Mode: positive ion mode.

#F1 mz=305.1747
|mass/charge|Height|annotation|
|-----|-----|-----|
|199.1118|100|C14H15O+ loss of C4H10O3|
|259.1330|98|C16H19O3+ loss of C2H6O|
|305.1746|86|C18H25O4+ (precursor)|
|217.1225|75|C14H17O2+ loss of C4H8O2|
|213.1275|74|C15H17O+ loss of C3H8O3|
|241.1224|54|C16H17O2+ loss of C2H8O2|
|287.1642|49|C18H23O3+ loss of H2O|
|171.1169|46|C13H15+ loss of C5H10O4|
|245.1537|45|C16H21O2+ loss of C2H4O2|
|231.1382|40|C15H19O2+ loss of C3H6O2|
|195.1168|33|C15H15+ loss of C3H10O4|
|259.1693|29|C17H23O2+ loss of CH2O2|
|119.0856|28|C9H11+ loss of C9H14O4|
|185.1325|26|C14H17+ loss of C4H8O4|
-> Composition C18H25O4+; not identified further. Estimated probability 1.00. tR 5.4 min.

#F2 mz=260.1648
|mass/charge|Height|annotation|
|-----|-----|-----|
|260.1646|100|C16H22NO2+ (precursor)|
|201.1275|22|C14H17O+ loss of C2H5NO|
|243.1382|18|C16H19O2+ loss of NH3|
|183.1169|17|C14H15+ loss of C2H7NO2|
|199.1119|14|C14H15O+ loss of C2H7NO|
|197.1327|13|C15H17+ loss of CH5NO2|
|242.1540|12|C16H20NO+ loss of H2O|
|173.1326|11|C13H17+ loss of C3H5NO2|
|135.1169|10|C10H15+ loss of C6H7NO2|
|109.1012|10|C8H13+ loss of C8H9NO2|
|171.1170|9|C13H15+ loss of C3H7NO2|
|119.0856|8|C9H11+ loss of C7H11NO2|
|107.0856|8|C8H11+ loss of C8H11NO2|
|225.1275|8|C16H17O+ loss of H2O + NH3|
-> Composition C16H22NO2+; not identified further. Estimated probability 0.99. tR 5.4 min.

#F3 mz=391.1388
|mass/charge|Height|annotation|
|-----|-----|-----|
|233.1174|100|C14H17O3+ loss of C6H6O5|
|191.1067|12|C12H15O2+|
|141.0183|11|C6H5O4+|
|163.1118|9|C11H15O+|
|234.1207|9||
|111.0077|6|C5H3O3+|
|123.1169|6|C9H15+|
|209.1173|5|C12H17O3+ loss of C8H6O5|
|107.0856|3||
|149.0598|3||
|215.1068|2||
-> C20H23O8+; most likely C20H22O8 as [M+H]+. No structure assigned. Estimated probability 0.86. tR 5.4 min.

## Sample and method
Sample origin: Streptomyces sp.
Mass spectrometer: Q Exactive
Method: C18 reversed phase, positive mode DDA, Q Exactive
Material: culture extract
Medium: ISP-2 agar
Extract: methanol
Time: 14 days
Title: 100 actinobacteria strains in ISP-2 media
